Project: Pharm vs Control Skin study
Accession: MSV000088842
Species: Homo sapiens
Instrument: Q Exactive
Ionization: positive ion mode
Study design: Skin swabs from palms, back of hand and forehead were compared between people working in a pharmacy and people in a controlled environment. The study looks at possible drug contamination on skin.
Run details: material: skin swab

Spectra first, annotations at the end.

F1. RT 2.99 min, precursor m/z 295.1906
strong (>30%): 277.1809 [C17H25O3+] 193.1229 [C12H17O2+] 181.0861 [C10H13O3+] 177.1276 [C12H17O+] 165.0916 [C10H13O2+] 159.1170 [C12H15+] 153.0911 [C9H13O2+] 149.0964 [C10H13O+] 137.0962 [C9H13O+] 135.0806 [C9H11O+] 133.1015 [C10H13+] 125.0961 [C8H13O+] 123.0805 [C8H11O+] 119.0857 [C9H11+] 111.0806 [C7H11O+] 109.0650 [C7H9O+] 107.0857 [C8H11+] 99.0807 [C6H11O+] 99.0442 [C5H7O2+] 97.0649 [C6H9O+] 95.0856 [C7H11+] 93.0700 [C7H9+]
F2. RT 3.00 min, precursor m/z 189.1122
strong (>30%): 189.1123 [C9H17O4+ (precursor)] 125.0963 [C8H13O+] 97.1013 [C7H13+]
medium (5-30%): 171.1018 [C9H15O3+] 153.0912 [C9H13O2+] 135.0805 [C9H11O+] 107.0856 [C8H11+] 83.0858 [C6H11+] 81.0701 [C6H9+] 79.0545 [C6H7+] 69.0703 [C5H9+] 69.0339 [C4H5O+] 67.0547 [C5H7+] 55.0548 [C4H7+]
weak (<5%): 143.1069 [C8H15O2+] 111.0806 [C7H11O+] 99.0804 93.0700 [C7H9+] 83.0493 [C5H7O+]
F3. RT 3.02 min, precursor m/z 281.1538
strong (>30%): 187.1120 [C13H15O+] 147.0806 [C10H11O+] 133.0649 [C9H9O+] 107.0493 [C7H7O+]
medium (5-30%): 281.1537 [C19H21O2+ (precursor)] 161.0964 [C11H13O+] 121.0649 [C8H9O+]
weak (<5%): 245.1536 235.0602 173.0963 165.0548 159.0805 145.0649 [C10H9O+] 127.1120 105.0700 99.0444
F4. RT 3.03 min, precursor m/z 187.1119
strong (>30%): 187.1119 [C13H15O+ (precursor)] 145.0650 [C10H9O+] 123.0807 [C8H11O+]
medium (5-30%): 159.1171 [C12H15+] 159.0806 [C11H11O+] 145.1012 [C11H13+] 141.0912 133.0649 [C9H9O+] 127.0755 109.0651 [C7H9O+] 107.0490 [C7H7O+] 105.0701 [C8H9+] 100.1122 99.0808 [C6H11O+] 97.0651 [C6H9O+] 95.0856 [C7H11+] 81.0701 [C6H9+] 79.0547 [C6H7+] 67.0547 [C5H7+]
weak (<5%): 169.1335 141.0688 95.0492 [C6H7O+]
F5. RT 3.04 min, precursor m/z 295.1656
strong (>30%): 295.1656 [C15H23N2O4+ (precursor)] 277.1550 [C15H21N2O3+] 121.0398 [C6H5N2O+]
medium (5-30%): 201.1641 173.1327 [C13H17+] 159.1169 [C12H15+] 149.1325 [C11H17+] 141.0910 [C8H13O2+] 139.1119 [C9H15O+] 135.0805 [C9H11O+] 133.1013 [C10H13+] 125.0963 [C8H13O+] 123.0806 [C8H11O+] 121.1014 [C9H13+] 109.0649 [C7H9O+] 107.0856 [C8H11+] 99.0441 [C5H7O2+] 97.0649 [C6H9O+] 95.0856 [C7H11+] 93.0700 [C7H9+] 71.0496 [C4H7O+] 69.0703 [C5H9+]
F6. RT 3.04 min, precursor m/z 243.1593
strong (>30%): 225.1490 [C13H21O3+] 207.1381 [C13H19O2+] 184.1698 125.0965 [C8H13O+] 123.0807 [C8H11O+] 111.0806 [C7H11O+] 109.0649 [C7H9O+] 97.0649 [C6H9O+]
medium (5-30%): 189.1269 [C13H17O+] 147.1173 [C11H15+] 139.0755 [C8H11O2+] 133.1015 [C10H13+] 127.0757 [C7H11O2+] 121.0650 [C8H9O+] 119.0860 [C9H11+] 107.0856 [C8H11+] 105.0699 [C8H9+] 101.0597 [C5H9O2+] 99.0441 [C5H7O2+] 95.0858 [C7H11+] 85.0649 [C5H9O+] 71.0496 [C4H7O+]
F7. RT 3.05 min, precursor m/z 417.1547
strong (>30%): 167.0706 [C9H11O3+]
medium (5-30%): 417.1546 [C22H25O8+ (precursor)] 387.1445 [C21H23O7+] 233.0811 [C13H13O4+] 181.0497 [C9H9O4+] 173.0600 [C11H9O2+]
weak (<5%): 235.0975 205.0862 145.0650
F8. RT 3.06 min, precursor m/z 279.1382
strong (>30%): 279.1370 [C19H19O2+ (precursor)] 223.0756 [C15H11O2+]
medium (5-30%): 261.1281 [C19H17O+] 251.1083 237.0921 [C16H13O2+] 225.0924 211.0763 [C14H11O2+] 199.0760 [C13H11O2+] 175.1122 [C12H15O+] 135.0810 [C9H11O+] 131.0863 [C10H11+] 125.0965 [C8H13O+] 123.0803 [C8H11O+] 121.1016 [C9H13+] 109.0649 [C7H9O+] 105.0697 [C8H9+] 99.0443 [C5H7O2+] 95.0857 [C7H11+] 95.0494 [C6H7O+] 93.0703 [C7H9+] 81.0700 [C6H9+] 71.0497 [C4H7O+]

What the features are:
F1 (295.1906): Composition C17H27O4+; not identified further.
F2 (189.1122): [M+H]+ of Azelaic acid (C9H16O4); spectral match. O=C(O)CCCCCCCC(=O)O In shorthand, FA 9:1;O2. Compound class: Fatty Acyls.
F3 (281.1538): Composition C19H21O2+; not identified further.
F4 (187.1119): Composition C13H15O+; not identified further.
F5 (295.1656): Likely formula C15H22N2O4 ([M+H]+, ion C15H23N2O4+).
F6 (243.1593): Likely formula C13H22O4 ([M+H]+, ion C13H23O4+).
F7 (417.1547): Composition C22H25O8+; not identified further. Likely class: Furanoid lignans.
F8 (279.1382): Composition C19H19O2+; not identified further.
Possible structures for C19H18O2 [M+H]+ (probability): 21% Oc1ccc2cc1-c1cc(ccc1O)CCC=CC=CC2 | 79% other
